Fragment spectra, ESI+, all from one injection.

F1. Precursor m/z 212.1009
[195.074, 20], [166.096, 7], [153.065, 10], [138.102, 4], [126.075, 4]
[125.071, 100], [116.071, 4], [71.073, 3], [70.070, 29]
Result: Ion C9H14N3O3+, likely [M+H]+ of C9H13N3O3; structure open. Likely class: Carboxylic acids and derivatives. Confidence 0.92. Elutes at 0.4 min.

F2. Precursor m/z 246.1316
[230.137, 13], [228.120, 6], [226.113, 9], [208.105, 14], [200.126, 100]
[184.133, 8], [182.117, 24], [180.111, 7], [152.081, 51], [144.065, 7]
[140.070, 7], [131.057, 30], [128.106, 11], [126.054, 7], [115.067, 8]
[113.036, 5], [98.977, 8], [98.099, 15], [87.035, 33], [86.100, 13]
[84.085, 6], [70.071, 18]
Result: Ion formula C11H20NO5+; adduct and structure open. Another ion of the same compound would help confirm this. Confidence 0.97. Elutes at 0.5 min.

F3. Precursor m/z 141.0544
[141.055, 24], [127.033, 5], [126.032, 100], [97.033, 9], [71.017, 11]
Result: Ion C7H9O3+, likely [M+H]+ of C7H8O3; structure open. Likely class: Pyrans. Confidence 0.99. Elutes at 1.6 min.
Chance of each structure for C7H8O3 [M+H]+: Ethyl maltol, CCc1occc(=O)c1O: 0.24 | 3-Methoxy-2-methyl-4H-pyran-4-one, COc1c(C)occc1=O: 0.14 | 3-ethyl-5-hydroxypyran-4-one, CCc1cocc(O)c1=O: 0.10 | none of these: 0.52

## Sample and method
Source given for the study: food metagenome
Mass spectrometer: maXis
Material: food and beverage
Extract: ethanol
Method: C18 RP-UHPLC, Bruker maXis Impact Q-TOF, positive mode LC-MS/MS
Title: Global Foodomics dataset 3500
